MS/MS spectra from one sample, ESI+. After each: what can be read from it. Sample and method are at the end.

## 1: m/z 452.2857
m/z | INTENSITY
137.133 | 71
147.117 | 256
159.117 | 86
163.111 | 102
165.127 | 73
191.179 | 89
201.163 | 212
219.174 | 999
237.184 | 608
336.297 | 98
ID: Ion C21H42NO9+, likely [M+NH4]+ of C21H38O9; structure open. Estimated probability 0.99. RT = 3.3 min.
Chance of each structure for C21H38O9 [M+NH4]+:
- CC(C)(O)C1CCC2(C)C(OC3OC(CO)C(O)C(O)C3O)CC(O)C(C)(O)C2C1 17%
- CC1CC(C(C)(C)O)CC2C1C(OC1OC(CO)C(O)C(O)C1O)CC(O)C2(C)O 4%
- not listed 79%
Peak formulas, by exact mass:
- 137.133 = C10H17+
- 147.117 = C11H15+
- 159.117 = C12H15+
- 163.111 = C11H15O+
- 165.127 = C11H17O+
- 191.179 = C14H23+
- 201.163 = C15H21+
- 219.174 = C15H23O+
- 237.184 = C15H25O2+

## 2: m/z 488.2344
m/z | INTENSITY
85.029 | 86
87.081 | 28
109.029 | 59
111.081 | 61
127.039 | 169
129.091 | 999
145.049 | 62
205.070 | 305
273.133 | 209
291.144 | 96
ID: Ion C19H38NO13+, likely [M+NH4]+ of C19H34O13; structure open. Estimated probability 0.98. RT = 3.4 min.
Peak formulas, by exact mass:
- 85.029 = C4H5O2+
- 109.029 = C6H5O2+
- 111.081 = C7H11O+
- 127.039 = C6H7O3+
- 129.091 = C7H13O2+
- 145.049 = C6H9O4+
- 205.070 = C8H13O6+
- 291.144 = C13H23O7+

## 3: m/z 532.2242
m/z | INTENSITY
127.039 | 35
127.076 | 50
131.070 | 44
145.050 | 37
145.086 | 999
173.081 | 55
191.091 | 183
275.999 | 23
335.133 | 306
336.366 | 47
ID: Ion C20H38NO15+, likely [M+NH4]+ of C20H34O15; structure open. Estimated probability 0.95. RT = 3.6 min.
Peak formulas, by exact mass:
- 127.076 = C7H11O2+
- 131.070 = C6H11O3+
- 145.086 = C7H13O3+
- 173.081 = C8H13O4+
- 191.091 = C8H15O5+
- 335.133 = C14H23O9+

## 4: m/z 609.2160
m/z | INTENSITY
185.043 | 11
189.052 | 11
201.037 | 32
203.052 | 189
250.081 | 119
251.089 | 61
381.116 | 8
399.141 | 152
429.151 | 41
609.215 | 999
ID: Ion C27H38NaO14+, likely [M+Na]+ of C27H38O14; structure open. Estimated probability 0.99. RT = 3.7 min.
Chance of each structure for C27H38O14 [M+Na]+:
- COc1cc(C(OC2OC(CO)C(O)C(O)C2O)C(CO)Oc2c(OC)cc(CC(O)CO)cc2OC)ccc1O (in silico) 15%
- not listed 85%
Peak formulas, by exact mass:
- 185.043 = C6H10NaO5+
- 189.052 = C9H10NaO3+
- 201.037 = C6H10NaO6+
- 203.052 = C6H12NaO6+
- 250.081 = C11H15NaO5+•
- 251.089 = C11H16NaO5+
- 381.116 = C16H22NaO9+
- 399.141 = C20H24NaO7+
- 429.151 = C21H26NaO8+
- 609.215 = precursor

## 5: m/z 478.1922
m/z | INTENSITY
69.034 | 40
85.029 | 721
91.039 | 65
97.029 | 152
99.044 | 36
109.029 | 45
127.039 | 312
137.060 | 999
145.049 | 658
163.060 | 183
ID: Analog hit: Orcinol gentiobioside | Cc1cc(O)cc(OC2OC(COC3OC(CO)C(O)C(O)C3O)C(O)C(O)C2O)c1 | [M+NH4]+ | delta +12.0000 | +C. That gives C20H28O12 ([M+NH4]+). The scaffold is a hypothesis. RT = 3.7 min.
Peak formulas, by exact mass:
- 69.034 = C4H5O+
- 85.029 = C4H5O2+
- 97.029 = C5H5O2+
- 109.029 = C6H5O2+
- 127.039 = C6H7O3+
- 137.060 = C8H9O2+
- 145.049 = C6H9O4+
- 163.060 = C6H11O5+

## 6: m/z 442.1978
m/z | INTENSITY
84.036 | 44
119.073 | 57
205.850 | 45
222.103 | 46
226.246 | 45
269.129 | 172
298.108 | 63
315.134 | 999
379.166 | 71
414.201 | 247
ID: Ion C23H28N3O6+, likely [M+H]+ of C23H27N3O6; structure open. Estimated probability 0.95. RT = 3.8 min.
Chance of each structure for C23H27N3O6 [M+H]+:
- CC(C)C1NC(=O)C(N)Cc2ccc(O)c(c2)Oc2ccc(cc2)CC(C(=O)O)NC1=O (in silico) 17%
- CCCC1NC(=O)C(N)Cc2ccc(O)c(c2)Oc2ccc(cc2)CC(C(=O)O)NC1=O (in silico) 3%
- not listed 80%
Peak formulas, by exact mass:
- 222.103 = C14H12N3+
- 269.129 = C16H17N2O2+
- 298.108 = C17H16NO4+
- 315.134 = C17H19N2O4+
- 379.166 = C22H23N2O4+
- 414.201 = C22H28N3O5+

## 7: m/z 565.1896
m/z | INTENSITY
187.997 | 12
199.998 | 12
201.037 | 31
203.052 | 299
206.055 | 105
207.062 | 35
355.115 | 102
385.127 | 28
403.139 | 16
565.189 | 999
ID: Ion C25H34NaO13+, likely [M+Na]+ of C25H34O13; structure open. Estimated probability 0.96. RT = 3.8 min.
Chance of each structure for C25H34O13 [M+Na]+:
- COc1cc(C(OC2OC(CO)C(O)C(O)C2O)C(CO)Oc2c(OC)cc(CO)cc2OC)ccc1O (in silico) 20%
- not listed 80%
Peak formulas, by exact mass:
- 201.037 = C6H10NaO6+
- 203.052 = C6H12NaO6+
- 206.055 = C9H11NaO4+•
- 207.062 = C9H12NaO4+
- 355.115 = C18H20NaO6+
- 385.127 = C19H22NaO7+
- 403.139 = C21H23O8+
- 565.189 = precursor

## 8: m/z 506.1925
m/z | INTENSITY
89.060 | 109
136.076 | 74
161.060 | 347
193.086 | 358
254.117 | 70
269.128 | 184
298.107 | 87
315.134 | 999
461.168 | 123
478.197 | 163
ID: Ion C27H28N3O7+, likely [M+H]+ of C27H27N3O7; structure open. Estimated probability 0.95. RT = 3.9 min.
Chance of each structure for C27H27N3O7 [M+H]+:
- NC1Cc2ccc(O)c(c2)Oc2ccc(cc2)CC(C(=O)O)NC(=O)C(Cc2ccc(O)cc2)NC1=O (in silico) 12%
- NC1Cc2ccc(cc2)Oc2cc(ccc2O)CC(C(=O)O)NC(=O)C(Cc2ccc(O)cc2)NC1=O (in silico) 4%
- not listed 84%
Peak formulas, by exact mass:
- 136.076 = C8H10NO+
- 161.060 = C10H9O2+
- 193.086 = C11H13O3+
- 254.117 = C16H16NO2+
- 269.128 = C16H17N2O2+
- 298.107 = C17H16NO4+
- 315.134 = C17H19N2O4+
- 478.197 = C26H28N3O6+

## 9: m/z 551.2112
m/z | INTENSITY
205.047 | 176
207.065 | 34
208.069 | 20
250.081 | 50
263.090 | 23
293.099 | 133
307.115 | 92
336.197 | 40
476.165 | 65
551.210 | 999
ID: Ion C25H36NaO12+, likely [M+Na]+ of C25H36O12; structure open. Estimated probability 0.94. RT = 4.1 min.
Chance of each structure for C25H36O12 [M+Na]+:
- COc1cc(C(O)C(CO)Oc2c(OC)cc(CC(O)CO)cc2OC)cc(OC)c1OC(CO)CO (in silico) 13%
- COCOc1cc(OCOC)c(CC(O)C(O)c2ccc(OCOC)c(OCOC)c2)c(OCOC)c1 7%
- not listed 80%
Peak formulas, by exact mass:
- 205.047 = C9H10NaO4+
- 207.065 = C11H11O4+
- 250.081 = C11H15NaO5+•
- 293.099 = C13H18NaO6+
- 307.115 = C14H20NaO6+
- 476.165 = C22H29NaO10+•
- 551.210 = precursor

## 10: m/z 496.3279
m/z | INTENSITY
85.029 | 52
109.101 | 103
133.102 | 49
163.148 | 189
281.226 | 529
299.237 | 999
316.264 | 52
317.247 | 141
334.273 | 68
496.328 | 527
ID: Composition C27H46NO7+; not identified further. Estimated probability 0.95. RT = 4.1 min.
Peak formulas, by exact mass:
- 85.029 = C4H5O2+
- 109.101 = C8H13+
- 133.102 = C10H13+
- 163.148 = C12H19+
- 299.237 = C21H31O+
- 316.264 = C21H34NO+
- 317.247 = C21H33O2+
- 334.273 = C21H36NO2+
- 496.328 = precursor

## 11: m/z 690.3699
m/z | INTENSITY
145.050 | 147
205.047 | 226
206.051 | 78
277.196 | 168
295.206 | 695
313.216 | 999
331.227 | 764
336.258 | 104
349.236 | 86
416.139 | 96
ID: Ion C33H56NO14+, likely [M+NH4]+ of C33H52O14; structure open. Estimated probability 0.97. RT = 4.2 min.
Peak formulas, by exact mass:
- 145.050 = C6H9O4+
- 277.196 = C21H25+
- 295.206 = C21H27O+
- 313.216 = C21H29O2+
- 331.227 = C21H31O3+
- 349.236 = C21H33O4+
- 416.139 = C14H26NO13+

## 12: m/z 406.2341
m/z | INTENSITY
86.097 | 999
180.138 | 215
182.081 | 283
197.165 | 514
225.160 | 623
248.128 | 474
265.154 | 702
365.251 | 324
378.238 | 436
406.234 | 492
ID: Ion C21H32N3O5+, likely [M+H]+ of C21H31N3O5; structure open. Estimated probability 0.92. RT = 4.3 min.
Peak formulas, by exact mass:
- 86.097 = C5H12N+
- 180.138 = C11H18NO+
- 182.081 = C9H12NO3+
- 197.165 = C11H21N2O+
- 225.160 = C12H21N2O2+
- 248.128 = C14H18NO3+
- 265.154 = C14H21N2O3+
- 378.238 = C20H32N3O4+
- 406.234 = precursor

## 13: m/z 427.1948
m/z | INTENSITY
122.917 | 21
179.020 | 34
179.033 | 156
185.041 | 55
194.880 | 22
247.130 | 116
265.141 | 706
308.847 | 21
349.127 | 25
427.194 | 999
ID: Ion C19H32NaO9+, likely [M+Na]+ of C19H32O9; structure open. Estimated probability 0.97. RT = 4.3 min.
Peak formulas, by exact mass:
- 179.020 = C5H7O7+
- 185.041 = C6H10NaO5+
- 247.130 = C13H20NaO3+
- 265.141 = C13H22NaO4+
- 427.194 = precursor

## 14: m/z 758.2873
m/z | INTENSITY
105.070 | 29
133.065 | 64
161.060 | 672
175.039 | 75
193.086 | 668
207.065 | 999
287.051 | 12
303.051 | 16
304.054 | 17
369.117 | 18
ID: Ion C34H48NO18+, likely [M+NH4]+ of C34H44O18; structure open. Estimated probability 0.99. RT = 4.4 min.
Peak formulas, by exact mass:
- 133.065 = C9H9O+
- 161.060 = C10H9O2+
- 175.039 = C10H7O3+
- 193.086 = C11H13O3+
- 207.065 = C11H11O4+

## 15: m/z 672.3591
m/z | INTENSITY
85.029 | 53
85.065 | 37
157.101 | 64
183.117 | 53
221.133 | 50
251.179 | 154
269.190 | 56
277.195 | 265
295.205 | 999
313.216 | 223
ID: Ion C33H54NO13+, likely [M+NH4]+ of C33H50O13; structure open. Estimated probability 0.97. RT = 4.6 min.
Peak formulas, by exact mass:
- 85.029 = C4H5O2+
- 157.101 = C12H13+
- 183.117 = C14H15+
- 221.133 = C17H17+
- 251.179 = C19H23+
- 269.190 = C19H25O+
- 277.195 = C21H25+
- 295.205 = C21H27O+
- 313.216 = C21H29O2+

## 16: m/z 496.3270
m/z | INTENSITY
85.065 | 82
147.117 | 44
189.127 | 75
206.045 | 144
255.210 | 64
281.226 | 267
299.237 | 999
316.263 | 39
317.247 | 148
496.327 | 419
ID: Composition C27H46NO7+; not identified further. Likely class: Steroids and steroid derivatives. Estimated probability 0.95. RT = 4.6 min.
Peak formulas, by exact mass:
- 85.065 = C5H9O+
- 147.117 = C11H15+
- 189.127 = C13H17O+
- 206.045 = C10H8NO4+
- 255.210 = C19H27+
- 299.237 = C21H31O+
- 317.247 = C21H33O2+
- 496.327 = precursor

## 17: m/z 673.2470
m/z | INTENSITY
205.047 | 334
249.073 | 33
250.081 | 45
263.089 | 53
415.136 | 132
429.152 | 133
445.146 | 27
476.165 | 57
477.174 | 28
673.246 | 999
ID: Ion C32H42NaO14+, likely [M+Na]+ of C32H42O14; structure open. Estimated probability 0.97. RT = 4.6 min.
Chance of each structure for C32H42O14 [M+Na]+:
- COc1cc(C(O)C(CO)Oc2c(OC)cc(C(O)C(CO)Oc3c(OC)cc(CC(O)CO)cc3OC)cc2OC)ccc1O 34%
- COc1cc(C(O)C(CO)Oc2c(OC)cc(C(O)C(CO)Oc3c(OC)cc(C(C)O)cc3OC)cc2OC)cc(OC)c1O (in silico) 5%
- not listed 61%
Peak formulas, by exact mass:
- 205.047 = C9H10NaO4+
- 249.073 = C11H14NaO5+
- 250.081 = C11H15NaO5+•
- 263.089 = C12H16NaO5+
- 415.136 = C20H24NaO8+
- 429.152 = C21H26NaO8+
- 445.146 = C21H26NaO9+
- 476.165 = C22H29NaO10+•
- 673.246 = precursor

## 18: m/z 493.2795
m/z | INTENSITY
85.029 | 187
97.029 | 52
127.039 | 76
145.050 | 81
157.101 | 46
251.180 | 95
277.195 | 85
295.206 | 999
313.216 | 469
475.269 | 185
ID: Composition C27H41O8+; not identified further. Estimated probability 0.96. RT = 4.6 min.
Peak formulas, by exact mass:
- 85.029 = C4H5O2+
- 97.029 = C5H5O2+
- 127.039 = C6H7O3+
- 145.050 = C6H9O4+
- 157.101 = C12H13+
- 251.180 = C19H23+
- 295.206 = C21H27O+
- 313.216 = C21H29O2+
- 475.269 = C27H39O7+

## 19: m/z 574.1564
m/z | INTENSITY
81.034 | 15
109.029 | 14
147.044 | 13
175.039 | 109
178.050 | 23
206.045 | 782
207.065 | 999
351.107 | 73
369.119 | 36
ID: Ion C27H28NO13+, likely [M+H]+ of C27H27NO13; structure open. Estimated probability 0.98. RT = 4.8 min.
Peak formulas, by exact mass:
- 175.039 = C10H7O3+
- 206.045 = C10H8NO4+
- 207.065 = C11H11O4+
- 351.107 = C17H19O8+

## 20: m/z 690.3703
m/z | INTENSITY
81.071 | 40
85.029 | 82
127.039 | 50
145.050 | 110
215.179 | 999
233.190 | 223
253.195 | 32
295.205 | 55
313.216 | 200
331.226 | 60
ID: Ion C33H56NO14+, likely [M+NH4]+ of C33H52O14; structure open. Estimated probability 0.98. RT = 4.8 min.
Peak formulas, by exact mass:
- 81.071 = C6H9+
- 85.029 = C4H5O2+
- 127.039 = C6H7O3+
- 145.050 = C6H9O4+
- 215.179 = C16H23+
- 233.190 = C16H25O+
- 295.205 = C21H27O+
- 313.216 = C21H29O2+
- 331.226 = C21H31O3+

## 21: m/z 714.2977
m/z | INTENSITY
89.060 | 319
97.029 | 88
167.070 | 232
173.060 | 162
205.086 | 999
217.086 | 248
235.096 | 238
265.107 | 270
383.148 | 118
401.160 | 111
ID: Ion C33H48NO16+, likely [M+NH4]+ of C33H44O16; structure open. Estimated probability 0.99. RT = 4.9 min.
Peak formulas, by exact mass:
- 89.060 = C4H9O2+
- 97.029 = C5H5O2+
- 167.070 = C9H11O3+
- 173.060 = C11H9O2+
- 205.086 = C12H13O3+
- 217.086 = C13H13O3+
- 235.096 = C13H15O4+
- 265.107 = C14H17O5+
- 383.148 = C22H23O6+
- 401.160 = C22H25O7+

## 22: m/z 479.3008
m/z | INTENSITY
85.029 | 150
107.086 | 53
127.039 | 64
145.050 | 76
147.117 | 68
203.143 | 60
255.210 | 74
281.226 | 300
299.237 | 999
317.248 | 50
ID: Composition C27H43O7+; not identified further. Estimated probability 0.99. RT = 4.9 min.
Chance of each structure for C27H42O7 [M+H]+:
- pregnenolone 3-glucoside, CC(=O)C1CCC2C3CC=C4CC(OC5OC(CO)C(O)C(O)C5O)CCC4(C)C3CCC12C 19%
- not listed 81%
Peak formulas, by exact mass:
- 85.029 = C4H5O2+
- 107.086 = C8H11+
- 127.039 = C6H7O3+
- 145.050 = C6H9O4+
- 147.117 = C11H15+
- 203.143 = C14H19O+
- 255.210 = C19H27+
- 281.226 = C21H29+
- 299.237 = C21H31O+
- 317.248 = C21H33O2+

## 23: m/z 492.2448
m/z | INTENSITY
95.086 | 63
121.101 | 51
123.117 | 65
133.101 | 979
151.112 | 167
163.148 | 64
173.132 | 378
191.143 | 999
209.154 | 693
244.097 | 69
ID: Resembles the [M+NH4]+ spectrum of Salvionoside B (CC1=CC(=O)CC(C)(C)C1C=CC(C)OC1OC(CO)C(O)C(O)C1OC1OCC(O)(CO)C1O, m/z 520.2752); the precursor differs by -C2H4. Likely C22H34O11, observed as [M+NH4]+. The link is tentative. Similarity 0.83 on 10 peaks. RT = 4.9 min.
Peak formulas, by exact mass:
- 121.101 = C9H13+
- 133.101 = C10H13+
- 163.148 = C12H19+
- 173.132 = C13H17+
- 191.143 = C13H19O+
- 209.154 = C13H21O2+

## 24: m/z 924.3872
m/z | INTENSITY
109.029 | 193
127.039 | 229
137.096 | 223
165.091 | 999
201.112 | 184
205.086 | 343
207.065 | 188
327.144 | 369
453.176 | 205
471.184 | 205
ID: Composition C44H62NO20+; not identified further. Estimated probability 0.94. RT = 5.0 min.
Peak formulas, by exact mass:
- 109.029 = C6H5O2+
- 127.039 = C6H7O3+
- 137.096 = C9H13O+
- 165.091 = C10H13O2+
- 201.112 = C10H17O4+
- 205.086 = C12H13O3+
- 207.065 = C11H11O4+
- 327.144 = C16H23O7+
- 453.176 = C22H29O10+

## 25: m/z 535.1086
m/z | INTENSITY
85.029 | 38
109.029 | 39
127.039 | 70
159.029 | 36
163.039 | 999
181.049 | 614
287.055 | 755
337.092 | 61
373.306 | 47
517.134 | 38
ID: Ion C24H23O14+, likely [M+H]+ of C24H22O14; structure open. Estimated probability 0.98. RT = 5.0 min.
Peak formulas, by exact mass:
- 127.039 = C6H7O3+
- 163.039 = C9H7O3+
- 181.049 = C9H9O4+
- 287.055 = C15H11O6+
- 337.092 = C16H17O8+

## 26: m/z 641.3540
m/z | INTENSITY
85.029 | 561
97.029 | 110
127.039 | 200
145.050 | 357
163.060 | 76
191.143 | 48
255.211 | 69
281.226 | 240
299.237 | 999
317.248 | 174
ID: Composition C33H53O12+; not identified further. Estimated probability 0.97. RT = 5.2 min.
Peak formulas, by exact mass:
- 85.029 = C4H5O2+
- 97.029 = C5H5O2+
- 127.039 = C6H7O3+
- 145.050 = C6H9O4+
- 163.060 = C6H11O5+
- 191.143 = C13H19O+
- 255.211 = C19H27+
- 281.226 = C21H29+
- 299.237 = C21H31O+
- 317.248 = C21H33O2+

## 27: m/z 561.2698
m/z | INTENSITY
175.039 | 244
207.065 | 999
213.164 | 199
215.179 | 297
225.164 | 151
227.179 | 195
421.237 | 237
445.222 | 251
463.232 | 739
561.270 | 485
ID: Best ion formula, uncertain: C30H41O10+. Estimated probability 0.79. RT = 5.3 min.
Peak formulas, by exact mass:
- 175.039 = C10H7O3+
- 207.065 = C11H11O4+
- 213.164 = C16H21+
- 215.179 = C16H23+
- 225.164 = C17H21+
- 227.179 = C17H23+
- 421.237 = C27H33O4+
- 445.222 = C25H33O7+
- 463.232 = C25H35O8+
- 561.270 = precursor

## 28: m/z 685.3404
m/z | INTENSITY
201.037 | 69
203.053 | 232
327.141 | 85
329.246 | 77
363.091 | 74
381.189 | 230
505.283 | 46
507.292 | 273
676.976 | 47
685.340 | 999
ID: Ion C32H54NaO14+, likely [M+Na]+ of C32H54O14; structure open. Estimated probability 0.91. RT = 5.3 min.
Peak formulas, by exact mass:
- 201.037 = C6H10NaO6+
- 203.053 = C6H12NaO6+
- 327.141 = C14H24NaO7+
- 329.246 = C20H34NaO2+
- 363.091 = C12H20NaO11+
- 381.189 = C18H30NaO7+
- 507.292 = C26H44NaO8+
- 685.340 = precursor

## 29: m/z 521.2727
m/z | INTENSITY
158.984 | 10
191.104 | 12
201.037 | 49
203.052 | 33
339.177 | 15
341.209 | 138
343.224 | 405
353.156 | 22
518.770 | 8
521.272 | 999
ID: Ion C26H42NaO9+, likely [M+Na]+ of C26H42O9; structure open. Estimated probability 0.99. RT = 5.3 min.
Peak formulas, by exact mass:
- 201.037 = C6H10NaO6+
- 203.052 = C6H12NaO6+
- 341.209 = C20H30NaO3+
- 343.224 = C20H32NaO3+
- 353.156 = C16H26NaO7+
- 521.272 = precursor

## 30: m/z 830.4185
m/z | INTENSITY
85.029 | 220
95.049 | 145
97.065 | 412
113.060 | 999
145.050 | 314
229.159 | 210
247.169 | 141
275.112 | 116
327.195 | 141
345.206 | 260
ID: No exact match. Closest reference: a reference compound, COC1CC(OC2CCC3(C)C(=CCC4C3CCC3(C)C(C5=CC(=O)OC5)CCC43O)C2)OC(C)C1OC1OC(COC2OC(CO)C(O)C(O)C2O)C(O)C(O)C1O ([M+NH4]+ 858.4482), shifted by -28.0313 (-C2H4). Formula C40H60O17, [M+NH4]+. Treat the relationship as a lead only. RT = 5.3 min.
Peak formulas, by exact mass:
- 85.029 = C4H5O2+
- 95.049 = C6H7O+
- 97.065 = C6H9O+
- 113.060 = C6H9O2+
- 145.050 = C6H9O4+
- 275.112 = C12H19O7+
- 327.195 = C21H27O3+
- 345.206 = C21H29O4+

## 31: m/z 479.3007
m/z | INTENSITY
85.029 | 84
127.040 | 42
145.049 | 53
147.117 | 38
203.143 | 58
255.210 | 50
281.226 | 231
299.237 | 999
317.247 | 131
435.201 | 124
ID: Composition C27H43O7+; not identified further. Likely class: Steroids and steroid derivatives. Estimated probability 0.99. RT = 5.4 min.
Chance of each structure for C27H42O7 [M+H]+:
- pregnenolone 3-glucoside, CC(=O)C1CCC2C3CC=C4CC(OC5OC(CO)C(O)C(O)C5O)CCC4(C)C3CCC12C 19%
- not listed 81%
Peak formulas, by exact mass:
- 85.029 = C4H5O2+
- 127.040 = C6H7O3+
- 145.049 = C6H9O4+
- 203.143 = C14H19O+
- 255.210 = C19H27+
- 281.226 = C21H29+
- 299.237 = C21H31O+
- 317.247 = C21H33O2+

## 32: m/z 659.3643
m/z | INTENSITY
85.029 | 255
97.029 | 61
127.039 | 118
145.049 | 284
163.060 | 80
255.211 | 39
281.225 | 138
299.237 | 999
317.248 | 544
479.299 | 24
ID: Composition C33H55O13+; not identified further. Estimated probability 1.00. RT = 5.4 min.
Peak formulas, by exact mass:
- 85.029 = C4H5O2+
- 97.029 = C5H5O2+
- 127.039 = C6H7O3+
- 145.049 = C6H9O4+
- 163.060 = C6H11O5+
- 281.225 = C21H29+
- 299.237 = C21H31O+
- 317.248 = C21H33O2+

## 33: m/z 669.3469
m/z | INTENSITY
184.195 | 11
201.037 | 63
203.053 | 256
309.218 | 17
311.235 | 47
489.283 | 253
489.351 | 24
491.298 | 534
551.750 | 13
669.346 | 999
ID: Ion C32H54NaO13+, likely [M+Na]+ of C32H54O13; structure open. Estimated probability 0.98. RT = 5.4 min.
Chance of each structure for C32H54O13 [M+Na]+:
- Lyciumoside VIII, C=CC(C)(CCC=C(C)CCC=C(C)C(O)CC=C(C)COC1OC(CO)C(O)C(O)C1O)OC1OC(CO)C(O)C(O)C1O 10%
- not listed 90%
Peak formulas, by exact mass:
- 201.037 = C6H10NaO6+
- 203.053 = C6H12NaO6+
- 311.235 = C20H32NaO+
- 489.283 = C26H42NaO7+
- 491.298 = C26H44NaO7+
- 669.346 = precursor

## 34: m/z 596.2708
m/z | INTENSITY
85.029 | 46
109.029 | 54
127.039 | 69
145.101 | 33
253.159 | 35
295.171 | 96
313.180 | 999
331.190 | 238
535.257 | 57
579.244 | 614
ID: Ion C29H42NO12+, likely [M+NH4]+ of C29H38O12; structure open. Estimated probability 0.98. RT = 5.4 min.
Peak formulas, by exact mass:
- 85.029 = C4H5O2+
- 109.029 = C6H5O2+
- 127.039 = C6H7O3+
- 295.171 = C20H23O2+
- 313.180 = C20H25O3+
- 331.190 = C20H27O4+
- 535.257 = C28H39O10+
- 579.244 = C29H39O12+

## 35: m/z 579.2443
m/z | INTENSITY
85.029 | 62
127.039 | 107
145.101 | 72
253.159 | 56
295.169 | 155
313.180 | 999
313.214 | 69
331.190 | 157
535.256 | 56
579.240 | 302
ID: Composition C29H39O12+; not identified further. Estimated probability 1.00. Co-elutes with scan 34, which gives this ion as a fragment: possibly formed in the source. RT = 5.4 min.
Peak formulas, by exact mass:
- 85.029 = C4H5O2+
- 127.039 = C6H7O3+
- 145.101 = C11H13+
- 253.159 = C18H21O+
- 295.169 = C20H23O2+
- 313.180 = C20H25O3+
- 331.190 = C20H27O4+
- 535.256 = C28H39O10+
- 579.240 = precursor

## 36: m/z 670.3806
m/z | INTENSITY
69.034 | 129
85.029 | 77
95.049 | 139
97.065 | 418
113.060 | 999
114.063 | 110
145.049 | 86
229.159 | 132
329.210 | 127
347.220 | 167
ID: Ion C34H56NO12+, likely [M+NH4]+ of C34H52O12; structure open. Estimated probability 0.96. RT = 5.5 min.
Peak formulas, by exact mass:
- 69.034 = C4H5O+
- 85.029 = C4H5O2+
- 95.049 = C6H7O+
- 97.065 = C6H9O+
- 113.060 = C6H9O2+
- 145.049 = C6H9O4+
- 229.159 = C16H21O+

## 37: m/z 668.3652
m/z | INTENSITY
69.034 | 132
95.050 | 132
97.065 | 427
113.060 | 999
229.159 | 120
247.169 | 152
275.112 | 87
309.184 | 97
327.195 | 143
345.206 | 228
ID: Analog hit: Boivinide c | COC1CC(OC2CCC3(C=O)C(CCC4C3CCC3(C)C(C5=CC(=O)OC5)CCC43O)C2)OC(C)C1OC1OC(CO)C(O)C(O)C1O | [M+NH4]+ | delta -44.0262 | -C2H4O. So [M+NH4]+ of C34H50O12. The link is tentative. RT = 5.5 min.
Peak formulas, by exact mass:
- 69.034 = C4H5O+
- 95.050 = C6H7O+
- 97.065 = C6H9O+
- 113.060 = C6H9O2+
- 275.112 = C12H19O7+
- 309.184 = C21H25O2+
- 327.195 = C21H27O3+
- 345.206 = C21H29O4+

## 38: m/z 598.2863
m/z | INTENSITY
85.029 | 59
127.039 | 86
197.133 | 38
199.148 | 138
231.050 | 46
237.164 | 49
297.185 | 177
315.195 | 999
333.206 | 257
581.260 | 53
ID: Ion C29H44NO12+, likely [M+NH4]+ of C29H40O12; structure open. Likely class: Prenol lipids. Estimated probability 0.95. RT = 5.5 min.
Peak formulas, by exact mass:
- 85.029 = C4H5O2+
- 127.039 = C6H7O3+
- 199.148 = C15H19+
- 231.050 = C9H11O7+
- 237.164 = C18H21+
- 297.185 = C20H25O2+
- 315.195 = C20H27O3+
- 333.206 = C20H29O4+
- 581.260 = C29H41O12+

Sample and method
Source: Pachypodium succulentum
MS platform: Orbitrap Fusion
Run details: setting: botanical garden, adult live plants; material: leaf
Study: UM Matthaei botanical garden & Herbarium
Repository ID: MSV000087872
